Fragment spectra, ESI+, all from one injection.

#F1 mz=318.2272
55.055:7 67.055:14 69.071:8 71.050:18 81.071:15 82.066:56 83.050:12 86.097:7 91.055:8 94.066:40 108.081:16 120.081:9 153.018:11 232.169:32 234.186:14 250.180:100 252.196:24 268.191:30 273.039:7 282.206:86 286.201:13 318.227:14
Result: Ion C16H32NO5+, likely [M+H]+ of C16H31NO5; structure open. (p = 0.97). Collision energy 27.5.
Peak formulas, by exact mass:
- m/z 318.227 precursor
- m/z 286.201 C15H28NO4+
- m/z 282.206 C16H28NO3+
- m/z 268.191 C15H26NO3+
- m/z 252.196 C15H26NO2+
- m/z 250.180 C15H24NO2+
- m/z 234.186 C15H24NO+
- m/z 232.169 C15H22NO+
- m/z 120.081 C8H10N+
- m/z 108.081 C7H10N+
- m/z 94.066 C6H8N+
- m/z 91.055 C7H7+
- m/z 86.097 C5H12N+
- m/z 83.050 C5H7O+
- m/z 82.066 C5H8N+
- m/z 81.071 C6H9+
- m/z 71.050 C4H7O+
- m/z 69.071 C5H9+
- m/z 67.055 C5H7+
- m/z 55.055 C4H7+

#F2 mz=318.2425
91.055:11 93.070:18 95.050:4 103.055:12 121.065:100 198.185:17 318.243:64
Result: The ion is C20H32NO2+. (p = 1.00). Collision energy 27.5.
Peak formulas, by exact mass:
- m/z 318.243 precursor
- m/z 198.185 C12H24NO+
- m/z 121.065 C8H9O+
- m/z 103.055 C8H7+
- m/z 95.050 C6H7O+
- m/z 93.070 C7H9+
- m/z 91.055 C7H7+

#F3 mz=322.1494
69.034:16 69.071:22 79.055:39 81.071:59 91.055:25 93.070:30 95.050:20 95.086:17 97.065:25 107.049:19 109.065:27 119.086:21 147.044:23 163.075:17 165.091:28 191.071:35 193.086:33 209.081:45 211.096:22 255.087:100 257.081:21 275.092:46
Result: Ion C13H24NO8+, likely [M+NH4]+ of C13H20O8; structure open. (p = 0.95). Collision energy 27.5.
Peak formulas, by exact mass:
- m/z 255.087 C12H15O6+
- m/z 211.096 C11H15O4+
- m/z 209.081 C11H13O4+
- m/z 193.086 C11H13O3+
- m/z 191.071 C11H11O3+
- m/z 165.091 C10H13O2+
- m/z 163.075 C10H11O2+
- m/z 147.044 C9H7O2+
- m/z 119.086 C9H11+
- m/z 109.065 C7H9O+
- m/z 107.049 C7H7O+
- m/z 97.065 C6H9O+
- m/z 95.086 C7H11+
- m/z 95.050 C6H7O+
- m/z 93.070 C7H9+
- m/z 91.055 C7H7+
- m/z 81.071 C6H9+
- m/z 79.055 C6H7+
- m/z 69.071 C5H9+
- m/z 69.034 C4H5O+

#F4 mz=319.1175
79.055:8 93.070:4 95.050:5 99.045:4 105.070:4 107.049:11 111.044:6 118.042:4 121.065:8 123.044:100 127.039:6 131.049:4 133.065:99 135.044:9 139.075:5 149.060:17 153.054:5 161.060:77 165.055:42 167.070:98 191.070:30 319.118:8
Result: Ion C17H19O6+, likely [M+H]+ of C17H18O6; structure open. (p = 0.93). Collision energy 27.5.
Peak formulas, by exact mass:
- m/z 319.118 precursor
- m/z 191.070 C11H11O3+
- m/z 167.070 C9H11O3+
- m/z 165.055 C9H9O3+
- m/z 161.060 C10H9O2+
- m/z 153.054 C8H9O3+
- m/z 149.060 C9H9O2+
- m/z 139.075 C8H11O2+
- m/z 135.044 C8H7O2+
- m/z 133.065 C9H9O+
- m/z 127.039 C6H7O3+
- m/z 123.044 C7H7O2+
- m/z 121.065 C8H9O+
- m/z 111.044 C6H7O2+
- m/z 107.049 C7H7O+
- m/z 105.070 C8H9+
- m/z 95.050 C6H7O+
- m/z 79.055 C6H7+

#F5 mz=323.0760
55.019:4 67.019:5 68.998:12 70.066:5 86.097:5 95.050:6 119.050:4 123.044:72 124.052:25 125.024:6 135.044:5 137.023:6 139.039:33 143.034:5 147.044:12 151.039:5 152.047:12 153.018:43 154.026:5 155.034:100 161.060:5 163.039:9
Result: Ion C15H15O8+, likely [M+H]+ of C15H14O8; structure open. (p = 0.98). Collision energy 27.5.
Peak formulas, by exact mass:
- m/z 163.039 C9H7O3+
- m/z 161.060 C10H9O2+
- m/z 155.034 C7H7O4+
- m/z 153.018 C7H5O4+
- m/z 152.047 C8H8O3+•
- m/z 151.039 C8H7O3+
- m/z 147.044 C9H7O2+
- m/z 143.034 C6H7O4+
- m/z 139.039 C7H7O3+
- m/z 137.023 C7H5O3+
- m/z 135.044 C8H7O2+
- m/z 125.024 C6H5O3+
- m/z 124.052 C7H8O2+•
- m/z 123.044 C7H7O2+
- m/z 119.050 C8H7O+
- m/z 95.050 C6H7O+
- m/z 68.998 C3HO2+
- m/z 67.019 C4H3O+
- m/z 55.019 C3H3O+

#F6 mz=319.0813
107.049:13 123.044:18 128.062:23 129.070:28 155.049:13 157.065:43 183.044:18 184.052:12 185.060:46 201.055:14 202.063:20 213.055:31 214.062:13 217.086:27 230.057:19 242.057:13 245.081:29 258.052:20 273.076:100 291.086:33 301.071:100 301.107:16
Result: Ion C16H15O7+, likely [M+H]+ of C16H14O7; structure open. (p = 0.85). Collision energy 27.5.
Peak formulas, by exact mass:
- m/z 301.071 C16H13O6+
- m/z 291.086 C15H15O6+
- m/z 273.076 C15H13O5+
- m/z 258.052 C14H10O5+•
- m/z 245.081 C14H13O4+
- m/z 242.057 C14H10O4+•
- m/z 230.057 C13H10O4+•
- m/z 217.086 C13H13O3+
- m/z 214.062 C13H10O3+•
- m/z 213.055 C13H9O3+
- m/z 202.063 C12H10O3+•
- m/z 201.055 C12H9O3+
- m/z 185.060 C12H9O2+
- m/z 184.052 C12H8O2+•
- m/z 183.044 C12H7O2+
- m/z 157.065 C11H9O+
- m/z 155.049 C11H7O+
- m/z 129.070 C10H9+
- m/z 128.062 C10H8+•
- m/z 123.044 C7H7O2+
- m/z 107.049 C7H7O+

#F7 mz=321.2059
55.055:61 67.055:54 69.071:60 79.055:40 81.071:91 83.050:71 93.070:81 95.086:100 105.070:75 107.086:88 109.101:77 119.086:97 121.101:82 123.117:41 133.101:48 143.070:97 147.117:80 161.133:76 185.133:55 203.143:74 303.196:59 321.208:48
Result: The ion is C19H29O4+. (p = 1.00). Collision energy 27.5.
Peak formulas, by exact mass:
- m/z 321.208 precursor
- m/z 303.196 C19H27O3+
- m/z 203.143 C14H19O+
- m/z 185.133 C14H17+
- m/z 161.133 C12H17+
- m/z 147.117 C11H15+
- m/z 143.070 C7H11O3+
- m/z 133.101 C10H13+
- m/z 123.117 C9H15+
- m/z 121.101 C9H13+
- m/z 119.086 C9H11+
- m/z 109.101 C8H13+
- m/z 107.086 C8H11+
- m/z 105.070 C8H9+
- m/z 95.086 C7H11+
- m/z 93.070 C7H9+
- m/z 83.050 C5H7O+
- m/z 81.071 C6H9+
- m/z 79.055 C6H7+
- m/z 69.071 C5H9+
- m/z 67.055 C5H7+
- m/z 55.055 C4H7+

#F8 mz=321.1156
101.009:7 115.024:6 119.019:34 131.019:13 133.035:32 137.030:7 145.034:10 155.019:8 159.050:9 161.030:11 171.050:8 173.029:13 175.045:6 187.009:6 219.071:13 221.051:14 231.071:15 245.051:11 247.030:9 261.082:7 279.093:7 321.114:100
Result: No annotation. Collision energy 27.5.

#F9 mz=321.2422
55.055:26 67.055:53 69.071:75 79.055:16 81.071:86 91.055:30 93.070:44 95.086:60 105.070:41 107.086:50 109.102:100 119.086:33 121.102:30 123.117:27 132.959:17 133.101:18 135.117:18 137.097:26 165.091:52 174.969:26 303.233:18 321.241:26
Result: The ion is C20H33O3+. (p = 1.00). Collision energy 27.5.
Peak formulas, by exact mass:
- m/z 321.241 precursor
- m/z 303.233 C20H31O2+
- m/z 165.091 C10H13O2+
- m/z 137.097 C9H13O+
- m/z 135.117 C10H15+
- m/z 133.101 C10H13+
- m/z 123.117 C9H15+
- m/z 121.102 C9H13+
- m/z 119.086 C9H11+
- m/z 109.102 C8H13+
- m/z 107.086 C8H11+
- m/z 105.070 C8H9+
- m/z 95.086 C7H11+
- m/z 93.070 C7H9+
- m/z 91.055 C7H7+
- m/z 81.071 C6H9+
- m/z 79.055 C6H7+
- m/z 69.071 C5H9+
- m/z 67.055 C5H7+
- m/z 55.055 C4H7+

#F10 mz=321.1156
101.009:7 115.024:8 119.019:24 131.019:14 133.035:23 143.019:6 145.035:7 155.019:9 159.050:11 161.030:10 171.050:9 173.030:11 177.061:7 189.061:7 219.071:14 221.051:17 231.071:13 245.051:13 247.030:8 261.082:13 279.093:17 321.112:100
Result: No confident match or formula. Collision energy 27.5.

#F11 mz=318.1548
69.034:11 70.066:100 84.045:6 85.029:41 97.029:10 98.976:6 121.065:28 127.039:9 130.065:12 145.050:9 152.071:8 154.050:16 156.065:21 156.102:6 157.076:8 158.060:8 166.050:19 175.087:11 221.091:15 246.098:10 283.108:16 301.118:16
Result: The ion is C14H24NO7+. (p = 1.00). Collision energy 27.5.
Peak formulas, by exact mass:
- m/z 246.098 C10H16NO6+
- m/z 166.050 C8H8NO3+
- m/z 158.060 C10H8NO+
- m/z 156.102 C8H14NO2+
- m/z 156.065 C7H10NO3+
- m/z 154.050 C7H8NO3+
- m/z 152.071 C8H10NO2+
- m/z 145.050 C6H9O4+
- m/z 127.039 C6H7O3+
- m/z 121.065 C8H9O+
- m/z 97.029 C5H5O2+
- m/z 85.029 C4H5O2+
- m/z 69.034 C4H5O+

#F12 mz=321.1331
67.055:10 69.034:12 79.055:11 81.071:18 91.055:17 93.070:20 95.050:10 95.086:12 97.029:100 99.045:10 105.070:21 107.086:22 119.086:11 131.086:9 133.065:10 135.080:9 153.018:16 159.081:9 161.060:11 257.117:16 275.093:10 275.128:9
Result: Ion C17H21O6+, likely [M+H]+ of C17H20O6; structure open. (p = 0.90). Collision energy 27.5.
Peak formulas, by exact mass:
- m/z 275.128 C16H19O4+
- m/z 257.117 C16H17O3+
- m/z 161.060 C10H9O2+
- m/z 159.081 C11H11O+
- m/z 153.018 C7H5O4+
- m/z 135.080 C9H11O+
- m/z 133.065 C9H9O+
- m/z 131.086 C10H11+
- m/z 119.086 C9H11+
- m/z 107.086 C8H11+
- m/z 105.070 C8H9+
- m/z 99.045 C5H7O2+
- m/z 97.029 C5H5O2+
- m/z 95.086 C7H11+
- m/z 95.050 C6H7O+
- m/z 93.070 C7H9+
- m/z 91.055 C7H7+
- m/z 81.071 C6H9+
- m/z 79.055 C6H7+
- m/z 69.034 C4H5O+
- m/z 67.055 C5H7+

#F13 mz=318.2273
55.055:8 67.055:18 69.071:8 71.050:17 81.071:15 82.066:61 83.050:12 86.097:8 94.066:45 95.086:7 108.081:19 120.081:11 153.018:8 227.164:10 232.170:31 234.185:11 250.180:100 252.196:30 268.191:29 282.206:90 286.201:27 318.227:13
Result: Ion C16H32NO5+, likely [M+H]+ of C16H31NO5; structure open. (p = 0.97). Collision energy 27.5.
Peak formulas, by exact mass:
- m/z 318.227 precursor
- m/z 286.201 C15H28NO4+
- m/z 282.206 C16H28NO3+
- m/z 268.191 C15H26NO3+
- m/z 252.196 C15H26NO2+
- m/z 250.180 C15H24NO2+
- m/z 234.185 C15H24NO+
- m/z 232.170 C15H22NO+
- m/z 227.164 C13H23O3+
- m/z 120.081 C8H10N+
- m/z 108.081 C7H10N+
- m/z 95.086 C7H11+
- m/z 94.066 C6H8N+
- m/z 86.097 C5H12N+
- m/z 83.050 C5H7O+
- m/z 82.066 C5H8N+
- m/z 81.071 C6H9+
- m/z 71.050 C4H7O+
- m/z 69.071 C5H9+
- m/z 67.055 C5H7+
- m/z 55.055 C4H7+

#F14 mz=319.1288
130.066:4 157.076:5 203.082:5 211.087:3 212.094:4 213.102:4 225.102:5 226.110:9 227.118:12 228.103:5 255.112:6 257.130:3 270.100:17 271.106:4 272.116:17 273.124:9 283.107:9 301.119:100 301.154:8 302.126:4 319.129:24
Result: Ion C16H19N2O5+, likely [M+H]+ of C16H18N2O5; structure open. (p = 0.79). Collision energy 27.5.
Peak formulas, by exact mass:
- m/z 319.129 precursor
- m/z 301.119 C16H17N2O4+
- m/z 283.107 C16H15N2O3+
- m/z 273.124 C15H17N2O3+
- m/z 272.116 C15H16N2O3+•
- m/z 270.100 C15H14N2O3+•
- m/z 255.112 C15H15N2O2+
- m/z 228.103 C14H14NO2+
- m/z 227.118 C14H15N2O+
- m/z 225.102 C14H13N2O+
- m/z 213.102 C13H13N2O+
- m/z 203.082 C11H11N2O2+
- m/z 157.076 C10H9N2+
- m/z 130.066 C9H8N+

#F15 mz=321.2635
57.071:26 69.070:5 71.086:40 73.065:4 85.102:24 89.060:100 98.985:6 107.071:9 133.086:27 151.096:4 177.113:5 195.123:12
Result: Ion C17H37O5+, likely [M+H]+ of C17H36O5; structure open. Likely class: Organooxygen compounds. (p = 0.96). Collision energy 27.5.
Possible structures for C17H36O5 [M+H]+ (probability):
- 2-[2-[2-(2-nonoxyethoxy)ethoxy]ethoxy]ethanol, CCCCCCCCCOCCOCCOCCOCCO (30%)
- 2-[2-[2-[2-(7-methyloctoxy)ethoxy]ethoxy]ethoxy]ethanol, CC(C)CCCCCCOCCOCCOCCOCCO (4%)
- something else (66%)
Peak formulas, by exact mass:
- m/z 195.123 C8H19O5+
- m/z 151.096 C6H15O4+
- m/z 107.071 C4H11O3+
- m/z 85.102 C6H13+
- m/z 71.086 C5H11+
- m/z 69.070 C5H9+
- m/z 57.071 C4H9+

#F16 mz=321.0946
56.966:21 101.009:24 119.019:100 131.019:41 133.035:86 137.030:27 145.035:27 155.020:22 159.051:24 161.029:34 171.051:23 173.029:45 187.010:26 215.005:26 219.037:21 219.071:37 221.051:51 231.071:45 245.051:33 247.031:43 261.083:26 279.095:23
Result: Not annotated. Collision energy 27.5.

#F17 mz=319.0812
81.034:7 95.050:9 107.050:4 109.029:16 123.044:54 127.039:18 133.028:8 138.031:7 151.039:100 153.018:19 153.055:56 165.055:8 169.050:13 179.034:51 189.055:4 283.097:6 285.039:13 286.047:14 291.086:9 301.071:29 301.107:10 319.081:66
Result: Ion C16H15O7+, likely [M+H]+ of C16H14O7; structure open. (p = 1.00). Collision energy 27.5.
Peak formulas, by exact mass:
- m/z 319.081 precursor
- m/z 301.071 C16H13O6+
- m/z 291.086 C15H15O6+
- m/z 286.047 C15H10O6+•
- m/z 285.039 C15H9O6+
- m/z 189.055 C11H9O3+
- m/z 179.034 C9H7O4+
- m/z 169.050 C8H9O4+
- m/z 165.055 C9H9O3+
- m/z 153.055 C8H9O3+
- m/z 153.018 C7H5O4+
- m/z 151.039 C8H7O3+
- m/z 133.028 C8H5O2+
- m/z 127.039 C6H7O3+
- m/z 123.044 C7H7O2+
- m/z 109.029 C6H5O2+
- m/z 107.050 C7H7O+
- m/z 95.050 C6H7O+
- m/z 81.034 C5H5O+

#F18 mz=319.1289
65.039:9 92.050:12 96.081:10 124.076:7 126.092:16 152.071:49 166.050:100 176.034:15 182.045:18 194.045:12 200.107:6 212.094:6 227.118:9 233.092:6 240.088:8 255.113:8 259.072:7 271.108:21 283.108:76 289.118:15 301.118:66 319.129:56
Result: Ion C16H19N2O5+, likely [M+H]+ of C16H18N2O5; structure open. (p = 0.80). Collision energy 27.5.
Peak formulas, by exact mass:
- m/z 319.129 precursor
- m/z 301.118 C16H17N2O4+
- m/z 289.118 C15H17N2O4+
- m/z 283.108 C16H15N2O3+
- m/z 271.108 C15H15N2O3+
- m/z 259.072 C13H11N2O4+
- m/z 255.113 C15H15N2O2+
- m/z 233.092 C12H13N2O3+
- m/z 227.118 C14H15N2O+
- m/z 200.107 C13H14NO+
- m/z 194.045 C9H8NO4+
- m/z 182.045 C8H8NO4+
- m/z 176.034 C9H6NO3+
- m/z 166.050 C8H8NO3+
- m/z 152.071 C8H10NO2+
- m/z 126.092 C7H12NO+
- m/z 124.076 C7H10NO+
- m/z 96.081 C6H10N+
- m/z 92.050 C6H6N+
- m/z 65.039 C5H5+

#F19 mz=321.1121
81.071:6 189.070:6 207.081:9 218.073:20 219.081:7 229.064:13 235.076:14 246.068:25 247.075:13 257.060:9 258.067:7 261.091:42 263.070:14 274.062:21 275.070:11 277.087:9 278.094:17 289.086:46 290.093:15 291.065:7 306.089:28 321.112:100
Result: The ion is C20H17O4+. (p = 1.00). Collision energy 27.5.
Peak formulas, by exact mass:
- m/z 321.112 precursor
- m/z 306.089 C19H14O4+•
- m/z 291.065 C18H11O4+
- m/z 290.093 C19H14O3+•
- m/z 289.086 C19H13O3+
- m/z 278.094 C18H14O3+•
- m/z 277.087 C18H13O3+
- m/z 275.070 C18H11O3+
- m/z 274.062 C18H10O3+•
- m/z 263.070 C17H11O3+
- m/z 261.091 C18H13O2+
- m/z 258.067 C18H10O2+•
- m/z 247.075 C17H11O2+
- m/z 246.068 C17H10O2+•
- m/z 235.076 C16H11O2+
- m/z 229.064 C17H9O+
- m/z 219.081 C16H11O+
- m/z 218.073 C16H10O+•
- m/z 207.081 C15H11O+
- m/z 189.070 C15H9+
- m/z 81.071 C6H9+

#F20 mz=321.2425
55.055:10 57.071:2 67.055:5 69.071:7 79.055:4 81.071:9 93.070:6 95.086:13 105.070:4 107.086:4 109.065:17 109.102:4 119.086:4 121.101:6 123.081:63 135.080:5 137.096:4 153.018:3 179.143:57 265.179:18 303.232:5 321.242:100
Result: The ion is C20H33O3+. (p = 1.00). Collision energy 27.5.
Peak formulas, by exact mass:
- m/z 321.242 precursor
- m/z 303.232 C20H31O2+
- m/z 265.179 C16H25O3+
- m/z 179.143 C12H19O+
- m/z 137.096 C9H13O+
- m/z 135.080 C9H11O+
- m/z 123.081 C8H11O+
- m/z 121.101 C9H13+
- m/z 119.086 C9H11+
- m/z 109.102 C8H13+
- m/z 109.065 C7H9O+
- m/z 107.086 C8H11+
- m/z 105.070 C8H9+
- m/z 95.086 C7H11+
- m/z 93.070 C7H9+
- m/z 81.071 C6H9+
- m/z 79.055 C6H7+
- m/z 69.071 C5H9+
- m/z 67.055 C5H7+
- m/z 55.055 C4H7+

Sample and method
Source given for the study: Indigofera bungeana
Acquired on: Q Exactive
Title: Reference metabolome of Indigofera bungeana, several tissues, redundant spectra removed
